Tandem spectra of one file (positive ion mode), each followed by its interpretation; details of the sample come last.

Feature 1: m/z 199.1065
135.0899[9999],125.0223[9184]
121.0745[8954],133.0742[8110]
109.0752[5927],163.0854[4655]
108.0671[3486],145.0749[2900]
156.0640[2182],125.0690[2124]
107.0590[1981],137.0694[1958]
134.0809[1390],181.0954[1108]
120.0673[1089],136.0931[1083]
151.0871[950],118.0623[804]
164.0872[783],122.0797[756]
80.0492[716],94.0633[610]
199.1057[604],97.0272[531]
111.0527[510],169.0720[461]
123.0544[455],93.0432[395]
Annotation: Likely formula C9H14N2O3 ([M+H]+, ion C9H15N2O3+). Class: Diazines. Confidence 0.97. Eluted at 29 s.
Possible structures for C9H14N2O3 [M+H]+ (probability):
- 2-Methyl-3-(2',3',4'-trihydroxybutyl)pyrazine, Cc1nccnc1CC(O)C(O)CO, p=36%
- 4-(6-methylpyrazin-2-yl)butane-1,2,3-triol, Cc1cncc(CC(O)C(O)CO)n1, p=17%
- none of these, p=47%
Assigned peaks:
- 80.0492 C5H6N+ (loss of C4H9NO3)
- 94.0633 C6H8N+ (loss of C3H7NO3)
- 97.0272 C5H5O2+ (loss of C4H10N2O)
- 107.0590 C6H7N2+ (loss of C3H8O3)
- 108.0671 C6H8N2+•
- 109.0752 C6H9N2+ (loss of C3H6O3)
- 120.0673 C7H8N2+•
- 121.0745 C7H9N2+ (loss of C2H6O3)
- 123.0544 C6H7N2O+ (loss of C3H8O2)
- 125.0223 C6H5O3+ (loss of C3H10N2)
- 125.0690 C6H9N2O+ (loss of C3H6O2)
- 133.0742 C8H9N2+ (loss of CH6O3)
- 134.0809 C5H12NO3+ (loss of C4H3N)
- 135.0899 C8H11N2+ (loss of CH2O2 + H2O)
- 137.0694 C7H9N2O+ (loss of C2H6O2)
- 145.0749 C9H9N2+ (loss of 3 H2O)
- 156.0640 C7H10NO3+ (loss of C2H5N)
- 163.0854 C9H11N2O+ (loss of 2 H2O)
- 181.0954 C9H13N2O2+ (loss of H2O)
- 199.1057 C9H15N2O3+ (precursor)

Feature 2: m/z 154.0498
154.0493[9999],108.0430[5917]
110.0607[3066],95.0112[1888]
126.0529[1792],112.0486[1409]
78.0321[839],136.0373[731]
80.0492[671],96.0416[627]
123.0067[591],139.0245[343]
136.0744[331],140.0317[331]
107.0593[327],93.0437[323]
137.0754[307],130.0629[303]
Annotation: Likely formula C7H7NO3 ([M+H]+, ion C7H8NO3+). Class: Pyridines and derivatives. Confidence 0.97. Eluted at 30 s.
Possible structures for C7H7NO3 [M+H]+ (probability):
- 1-Methyl-6-oxo-1,6-dihydropyridine-3-carboxylic acid, Cn1cc(C(=O)O)ccc1=O, p=18%
- none of these, p=82%
Assigned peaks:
- 78.0321 C5H4N+ (loss of C2H4O3)
- 80.0492 C5H6N+ (loss of C2H2O3)
- 95.0112 C5H3O2+ (loss of C2H5NO)
- 108.0430 C6H6NO+ (loss of CH2O2)
- 126.0529 C6H8NO2+ (loss of CO)
- 136.0373 C7H6NO2+ (loss of H2O)
- 140.0317 C6H6NO3+ (loss of CH2)
- 154.0493 C7H8NO3+ (precursor)

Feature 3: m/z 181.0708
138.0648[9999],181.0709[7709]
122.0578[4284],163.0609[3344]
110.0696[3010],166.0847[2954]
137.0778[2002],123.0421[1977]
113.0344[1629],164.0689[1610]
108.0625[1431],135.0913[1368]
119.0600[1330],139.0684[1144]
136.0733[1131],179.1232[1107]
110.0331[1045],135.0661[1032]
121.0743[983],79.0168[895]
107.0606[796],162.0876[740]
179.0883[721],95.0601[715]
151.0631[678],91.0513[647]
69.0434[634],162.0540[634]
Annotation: Likely formula C7H8N4O2 ([M+H]+, ion C7H9N4O2+). Confidence 0.96. Eluted at 30 s.
Possible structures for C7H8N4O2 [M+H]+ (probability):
- Theobromine, Cn1cnc2c1c(=O)[nH]c(=O)n2C, p=44%
- 1,3-dimethyl-7H-purine-2,8-dione, Cn1cc2[nH]c(=O)nc-2n(C)c1=O, p=4%
- 3,7-dimethyl-9H-purine-6,8-dione, Cn1cnc(=O)c2c1[nH]c(=O)n2C, p=4%
- none of these, p=48%
Assigned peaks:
- 69.0434 C3H5N2+ (loss of C4H4N2O2)
- 79.0168 C5H3O+ (loss of C2H6N4O)
- 95.0601 C5H7N2+ (loss of C2H2N2O2)
- 110.0331 C4H4N3O+ (loss of C3H5NO)
- 110.0696 C5H8N3+ (loss of C2HNO2)
- 113.0344 C4H5N2O2+ (loss of C3H4N2)
- 135.0661 C6H7N4+ (loss of CH2O2)
- 136.0733 C6H8N4+•
- 138.0648 C6H8N3O+ (loss of HNCO)
- 163.0609 C7H7N4O+ (loss of H2O)
- 181.0709 C7H9N4O2+ (precursor)

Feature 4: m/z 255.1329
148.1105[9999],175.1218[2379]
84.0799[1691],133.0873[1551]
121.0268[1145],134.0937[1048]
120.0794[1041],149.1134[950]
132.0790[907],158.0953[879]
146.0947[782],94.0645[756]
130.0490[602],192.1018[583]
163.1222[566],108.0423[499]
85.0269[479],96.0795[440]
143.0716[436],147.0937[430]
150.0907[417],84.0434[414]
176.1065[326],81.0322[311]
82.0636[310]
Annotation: Likely formula C12H18N2O4 ([M+H]+, ion C12H19N2O4+). Confidence 0.89. Eluted at 35 s.
Possible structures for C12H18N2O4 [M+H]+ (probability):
- pyrraline, NC(CCCCn1c(C=O)ccc1CO)C(=O)O, p=30%
- none of these, p=70%
Assigned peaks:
- 84.0434 C4H6NO+ (loss of C8H13NO3)
- 84.0799 C5H10N+ (loss of C7H9NO4)
- 85.0269 C4H5O2+ (loss of C8H14N2O2)
- 94.0645 C6H8N+ (loss of C6H11NO4)
- 96.0795 C6H10N+ (loss of C6H9NO4)
- 108.0423 C6H6NO+ (loss of C6H13NO3)
- 120.0794 C8H10N+ (loss of C4H9NO4)
- 121.0268 C7H5O2+ (loss of C5H14N2O2)
- 130.0490 C5H8NO3+ (loss of C7H11NO)
- 132.0790 C9H10N+ (loss of C3H9NO4)
- 133.0873 C9H11N+•
- 146.0947 C10H12N+ (loss of C2H7NO4)
- 148.1105 C10H14N+ (loss of C2H5NO4)
- 150.0907 C9H12NO+ (loss of C3H7NO3)
- 158.0953 C11H12N+ (loss of CH7NO4)
- 163.1222 C10H15N2+ (loss of C2H4O4)
- 175.1218 C11H15N2+ (loss of CH4O4)

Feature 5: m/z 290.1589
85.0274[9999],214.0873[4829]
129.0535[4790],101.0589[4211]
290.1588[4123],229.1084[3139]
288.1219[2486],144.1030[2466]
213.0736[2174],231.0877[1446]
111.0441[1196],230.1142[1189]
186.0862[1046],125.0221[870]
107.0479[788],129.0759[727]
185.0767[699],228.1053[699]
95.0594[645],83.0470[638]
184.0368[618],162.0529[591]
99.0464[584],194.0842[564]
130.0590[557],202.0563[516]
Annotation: The ion is C13H24NO6+. Class: Fatty Acyls. Confidence 0.99. Eluted at 35 s.
Assigned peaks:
- 85.0274 C4H5O2+
- 101.0589 C5H9O2+ (loss of C8H15NO4)
- 107.0479 C7H7O+ (loss of C6H17NO5)
- 125.0221 C6H5O3+ (loss of C7H19NO3)
- 129.0535 C6H9O3+ (loss of C7H15NO3)
- 213.0736 C10H13O5+ (loss of C3H11NO)
- 290.1588 C13H24NO6+ (precursor)

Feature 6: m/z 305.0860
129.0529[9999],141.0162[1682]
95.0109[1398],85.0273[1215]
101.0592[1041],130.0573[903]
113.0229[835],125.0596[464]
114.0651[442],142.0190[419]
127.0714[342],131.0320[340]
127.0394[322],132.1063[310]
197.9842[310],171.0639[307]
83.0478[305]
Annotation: Likely formula C12H16O9 ([M+H]+, ion C12H17O9+). Class: Organooxygen compounds. Confidence 0.93. Eluted at 36 s.
Possible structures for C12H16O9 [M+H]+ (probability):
- CC1=C(OC2OC(C(=O)O)C(O)C(O)C2O)C(=O)C(C)O1 (in silico), p=16%
- none of these, p=84%
Assigned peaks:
- 85.0273 C4H5O2+
- 95.0109 C5H3O2+
- 101.0592 C5H9O2+
- 113.0229 C5H5O3+ (loss of C7H12O6)
- 129.0529 C6H9O3+ (loss of C6H8O6)
- 141.0162 C6H5O4+ (loss of C6H12O5)

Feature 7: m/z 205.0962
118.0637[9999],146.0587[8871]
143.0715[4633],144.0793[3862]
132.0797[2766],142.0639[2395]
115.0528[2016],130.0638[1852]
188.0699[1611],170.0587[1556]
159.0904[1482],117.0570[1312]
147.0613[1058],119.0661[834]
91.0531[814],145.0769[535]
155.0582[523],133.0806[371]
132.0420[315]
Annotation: Neutral formula C11H12N2O2 ([M+H]+); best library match Tryptophan, SMILES c1cccc2c(CC(N)C(=O)O)c[nH]c12. Class: Organoheterocyclic compounds / Indoles and derivatives. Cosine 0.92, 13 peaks. Eluted at 42 s.
Assigned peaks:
- 91.0531 C7H7+ (loss of C4H6N2O2)
- 115.0528 C9H7+ (loss of C2H6N2O2)
- 117.0570 C8H7N+•
- 118.0637 C8H8N+ (piece *c1c[nH]c2ccccc12)
- 130.0638 C9H8N+ indolylmethyl (quinolinium)
- 132.0797 C9H10N+ (piece *Cc1c[nH]c2ccccc12)
- 142.0639 C10H8N+ (loss of CH5NO2)
- 143.0715 C10H9N+•
- 144.0793 C10H10N+ (loss of CH3NO2)
- 146.0587 C9H8NO+ (loss of C2H5NO)
- 159.0904 C10H11N2+ tryptophan immonium
- 170.0587 C11H8NO+ (loss of H2O + NH3)
- 188.0699 C11H10NO2+ (loss of NH3)

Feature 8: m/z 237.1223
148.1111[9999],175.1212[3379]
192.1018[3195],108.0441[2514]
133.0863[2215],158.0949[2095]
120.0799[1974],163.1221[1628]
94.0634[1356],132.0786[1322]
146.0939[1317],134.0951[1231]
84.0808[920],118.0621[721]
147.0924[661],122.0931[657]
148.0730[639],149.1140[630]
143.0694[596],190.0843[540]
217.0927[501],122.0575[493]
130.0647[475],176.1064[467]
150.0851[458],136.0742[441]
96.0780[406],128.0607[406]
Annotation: The ion is C12H17N2O3+. Confidence 0.99. Eluted at 43 s.
Assigned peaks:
- 84.0808 C5H10N+ (loss of C7H7NO3)
- 94.0634 C6H8N+ (loss of C6H9NO3)
- 108.0441 C6H6NO+ (loss of C6H11NO2)
- 120.0799 C8H10N+ (loss of C4H7NO3)
- 130.0647 C9H8N+ (loss of C3H9NO3)
- 132.0786 C9H10N+ (loss of C3H7NO3)
- 134.0951 C9H12N+ (loss of C3H5NO3)
- 136.0742 C8H10NO+ (loss of C4H7NO2)
- 143.0694 C7H11O3+ (loss of C5H6N2)
- 146.0939 C10H12N+ (loss of C2H5NO3)
- 148.0730 C9H10NO+ (loss of C3H7NO2)
- 148.1111 C10H14N+ (loss of C2H3NO3)
- 158.0949 C11H12N+ (loss of CH5NO3)
- 163.1221 C10H15N2+ (loss of C2H2O3)
- 175.1212 C11H15N2+ (loss of CH2O3)
- 176.1064 C11H14NO+ (loss of CH3NO2)
- 190.0843 C11H12NO2+ (loss of CH5NO)

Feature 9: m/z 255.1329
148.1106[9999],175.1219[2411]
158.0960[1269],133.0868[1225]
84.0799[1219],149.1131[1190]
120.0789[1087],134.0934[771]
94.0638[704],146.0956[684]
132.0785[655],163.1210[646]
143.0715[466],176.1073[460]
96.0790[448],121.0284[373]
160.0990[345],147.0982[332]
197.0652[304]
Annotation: Likely formula C12H18N2O4 ([M+H]+, ion C12H19N2O4+). Confidence 0.90. Eluted at 45 s.
Possible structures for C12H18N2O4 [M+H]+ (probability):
- pyrraline, NC(CCCCn1c(C=O)ccc1CO)C(=O)O, p=30%
- none of these, p=70%
Assigned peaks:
- 84.0799 C5H10N+ (loss of C7H9NO4)
- 94.0638 C6H8N+ (loss of C6H11NO4)
- 96.0790 C6H10N+ (loss of C6H9NO4)
- 120.0789 C8H10N+ (loss of C4H9NO4)
- 132.0785 C9H10N+ (loss of C3H9NO4)
- 133.0868 C9H11N+•
- 146.0956 C10H12N+ (loss of C2H7NO4)
- 148.1106 C10H14N+ (loss of C2H5NO4)
- 158.0960 C11H12N+ (loss of CH7NO4)
- 163.1210 C10H15N2+ (loss of C2H4O4)
- 175.1219 C11H15N2+ (loss of CH4O4)

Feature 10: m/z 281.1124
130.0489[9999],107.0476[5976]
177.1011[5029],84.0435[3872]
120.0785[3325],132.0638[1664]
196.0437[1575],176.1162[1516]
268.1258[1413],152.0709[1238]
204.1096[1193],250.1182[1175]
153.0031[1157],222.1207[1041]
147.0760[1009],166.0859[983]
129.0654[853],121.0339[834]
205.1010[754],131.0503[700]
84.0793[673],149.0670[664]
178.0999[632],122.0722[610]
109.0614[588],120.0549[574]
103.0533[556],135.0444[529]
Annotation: Likely formula C13H16N2O5 ([M+H]+, ion C13H17N2O5+). Class: Carboxylic acids and derivatives. Confidence 0.98. Eluted at 48 s.
Possible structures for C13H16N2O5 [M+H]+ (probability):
- 3-hydroxyphenylacetoylglutamine, NC(=O)CCC(NC(=O)Cc1cccc(O)c1)C(=O)O, p=14%
- NC(=O)CCC(NC(=O)Cc1ccc(O)cc1)C(=O)O (in silico), p=6%
- none of these, p=80%
Assigned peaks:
- 84.0435 C4H6NO+ (loss of C9H11NO4)
- 84.0793 C5H10N+ (loss of C8H7NO5)
- 103.0533 C8H7+ (loss of C5H10N2O5)
- 107.0476 C7H7O+ (loss of C6H10N2O4)
- 120.0785 C8H10N+ (loss of C5H7NO5)
- 129.0654 C5H9N2O2+ (loss of C8H8O3)
- 130.0489 C5H8NO3+ (loss of C8H9NO2)
- 132.0638 C5H10NO3+ (loss of C8H7NO2)
- 147.0760 C5H11N2O3+ (loss of C8H6O2)
- 177.1011 C10H13N2O+ (loss of C3H4O4)

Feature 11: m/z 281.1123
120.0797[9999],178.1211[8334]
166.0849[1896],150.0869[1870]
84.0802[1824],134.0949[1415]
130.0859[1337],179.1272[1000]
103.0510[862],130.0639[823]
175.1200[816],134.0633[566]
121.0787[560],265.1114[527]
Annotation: Likely formula C13H16N2O5 ([M+H]+, ion C13H17N2O5+). Class: Carboxylic acids and derivatives. Confidence 0.97. Eluted at 60 s.
Possible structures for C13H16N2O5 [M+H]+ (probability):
- H-phe-asp-oh, NC(Cc1ccccc1)C(=O)NC(CC(=O)O)C(=O)O, p=9%
- Asp-Phe, NC(CC(=O)O)C(=O)NC(Cc1ccccc1)C(=O)O, p=4%
- beta-aspartyl-phenylalanine, NC(CC(=O)NC(Cc1ccccc1)C(=O)O)C(=O)O, p=3%
- none of these, p=84%
Assigned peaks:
- 84.0802 C5H10N+ (loss of C8H7NO5)
- 120.0797 C8H10N+ (loss of C5H7NO5)
- 130.0639 C9H8N+ (loss of C4H9NO5)
- 130.0859 C6H12NO2+ (loss of C7H5NO3)
- 134.0949 C9H12N+ (loss of C4H5NO5)
- 166.0849 C9H12NO2+ (loss of C4H5NO3)
- 175.1200 C11H15N2+ (loss of C2H2O5)
- 178.1211 C11H16NO+ (loss of C2HNO4)

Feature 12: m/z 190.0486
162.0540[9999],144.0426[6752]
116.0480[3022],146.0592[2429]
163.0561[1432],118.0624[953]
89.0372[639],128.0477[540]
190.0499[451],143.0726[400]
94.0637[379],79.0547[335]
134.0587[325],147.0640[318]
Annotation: Tentative: Kynurenic acid (C10H7NO3, [M+H]+), O=C(O)c1cc(=O)c2ccccc2[nH]1, or a close isomer. Ambiguous: 1-oxo-1,2-dihydroisoquinoline-3-carboxylic acid (O=C(O)c1cc2ccccc2c(=O)[nH]1) fits too. Belongs to Quinolines and derivatives. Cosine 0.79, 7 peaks. Eluted at 61 s.
Assigned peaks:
- 89.0372 C7H5+ (loss of C3H3NO3)
- 116.0480 C8H6N+ (loss of C2H2O3)
- 144.0426 C9H6NO+ (loss of CH2O2)
- 162.0540 C9H8NO2+ (loss of CO)
- 190.0499 C10H8NO3+ (precursor)

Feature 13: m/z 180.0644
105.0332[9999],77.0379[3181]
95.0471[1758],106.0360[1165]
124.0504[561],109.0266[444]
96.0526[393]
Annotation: The ion is C9H10NO3+. Class: Benzene and substituted derivatives. Confidence 1.00. Eluted at 71 s.
Assigned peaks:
- 77.0379 C6H5+ (loss of C3H5NO3)
- 95.0471 C6H7O+ (loss of C3H3NO2)
- 105.0332 C7H5O+ (loss of C2H5NO2)
- 109.0266 C6H5O2+ (loss of C3H5NO)

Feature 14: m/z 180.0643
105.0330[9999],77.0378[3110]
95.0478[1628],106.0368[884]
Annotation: The ion is C9H10NO3+. Class: Benzene and substituted derivatives. Confidence 1.00. Eluted at 72 s.
Assigned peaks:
- 77.0378 C6H5+ (loss of C3H5NO3)
- 95.0478 C6H7O+ (loss of C3H3NO2)
- 105.0330 C7H5O+ (loss of C2H5NO2)

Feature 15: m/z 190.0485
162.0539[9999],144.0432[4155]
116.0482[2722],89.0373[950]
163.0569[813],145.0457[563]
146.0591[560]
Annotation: Putatively Kynurenic acid (C10H7NO3, [M+H]+): O=C(O)c1cc(=O)c2ccccc2[nH]1 The spectrum does not separate it from 1-oxo-1,2-dihydroisoquinoline-3-carboxylic acid (O=C(O)c1cc2ccccc2c(=O)[nH]1). Belongs to Organoheterocyclic compounds / Quinolines and derivatives. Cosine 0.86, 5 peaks. Eluted at 76 s.
Assigned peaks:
- 89.0373 C7H5+ (loss of C3H3NO3)
- 116.0482 C8H6N+ (loss of C2H2O3)
- 144.0432 C9H6NO+ (loss of CH2O2)
- 162.0539 C9H8NO2+ (loss of CO)

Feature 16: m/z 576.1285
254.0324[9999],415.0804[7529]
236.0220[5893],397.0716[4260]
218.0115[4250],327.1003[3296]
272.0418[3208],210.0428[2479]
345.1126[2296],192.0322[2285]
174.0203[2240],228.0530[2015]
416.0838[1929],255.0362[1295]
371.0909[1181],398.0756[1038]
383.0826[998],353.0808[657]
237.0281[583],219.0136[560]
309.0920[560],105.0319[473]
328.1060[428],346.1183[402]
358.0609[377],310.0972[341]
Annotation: Unknown. Eluted at 77 s.

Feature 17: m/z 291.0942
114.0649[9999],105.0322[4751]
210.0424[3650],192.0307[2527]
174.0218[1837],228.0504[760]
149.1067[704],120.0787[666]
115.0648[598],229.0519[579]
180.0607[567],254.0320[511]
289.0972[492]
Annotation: Unknown. Eluted at 80 s.

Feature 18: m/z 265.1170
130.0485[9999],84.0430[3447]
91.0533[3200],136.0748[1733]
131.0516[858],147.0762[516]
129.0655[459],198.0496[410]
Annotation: C13H16N2O4, seen as [M+H]+. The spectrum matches Phenylacetylglutamine, NC(=O)CCC(NC(=O)Cc1ccccc1)C(=O)O (MSI level 2). Class: Carboxylic acids and derivatives. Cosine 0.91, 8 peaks. Eluted at 83 s.
Assigned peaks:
- 84.0430 C4H6NO+ (loss of C9H11NO3)
- 91.0533 C7H7+ benzyl/tropylium
- 129.0655 C5H9N2O2+ (loss of C8H8O2)
- 130.0485 C5H8NO3+ (piece *C(CCC(N)=O)C(=O)O)
- 136.0748 C8H10NO+ (piece *NC(=O)Cc1ccccc1)

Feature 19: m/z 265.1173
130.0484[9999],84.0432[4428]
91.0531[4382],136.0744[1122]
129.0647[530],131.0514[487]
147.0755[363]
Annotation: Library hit: Phenylacetylglutamine; C13H16N2O4; [M+H]+; NC(=O)CCC(NC(=O)Cc1ccccc1)C(=O)O. Belongs to Carboxylic acids and derivatives. Eluted at 84 s.
Assigned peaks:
- 84.0432 C4H6NO+ (loss of C9H11NO3)
- 91.0531 C7H7+ benzyl/tropylium
- 129.0647 C5H9N2O2+ (loss of C8H8O2)
- 130.0484 C5H8NO3+ (piece *C(CCC(N)=O)C(=O)O)
- 136.0744 C8H10NO+ (piece *NC(=O)Cc1ccccc1)
- 147.0755 C5H11N2O3+ (piece *NC(CCC(N)=O)C(=O)O)

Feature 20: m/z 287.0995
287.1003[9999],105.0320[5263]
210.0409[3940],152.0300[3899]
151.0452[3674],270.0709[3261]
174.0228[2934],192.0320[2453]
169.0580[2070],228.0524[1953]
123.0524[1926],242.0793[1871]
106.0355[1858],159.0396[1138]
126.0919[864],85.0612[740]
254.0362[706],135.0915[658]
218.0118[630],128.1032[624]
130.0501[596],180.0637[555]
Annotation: No confident match or formula. Eluted at 87 s.

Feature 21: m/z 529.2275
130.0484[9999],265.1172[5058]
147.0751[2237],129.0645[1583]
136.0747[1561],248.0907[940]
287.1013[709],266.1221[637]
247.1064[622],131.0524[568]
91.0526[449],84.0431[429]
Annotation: The ion is C26H33N4O8+. Class: Carboxylic acids and derivatives. Confidence 1.00. Eluted at 92 s.
Assigned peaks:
- 84.0431 C4H6NO+
- 91.0526 C7H7+
- 129.0645 C5H9N2O2+
- 130.0484 C5H8NO3+
- 136.0747 C8H10NO+
- 147.0751 C5H11N2O3+
- 247.1064 C13H15N2O3+
- 248.0907 C13H14NO4+
- 265.1172 C13H17N2O4+
- 287.1013 C15H15N2O4+

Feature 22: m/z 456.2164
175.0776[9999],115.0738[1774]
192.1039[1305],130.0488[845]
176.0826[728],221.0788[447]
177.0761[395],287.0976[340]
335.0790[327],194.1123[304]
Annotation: No confident match or formula. Eluted at 101 s.

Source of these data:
Sample origin: Homo sapiens
Acquired on: maXis
Run details: treatment: shipping simulation; material: urine
Data set: Urine Storage Study 5.16.22
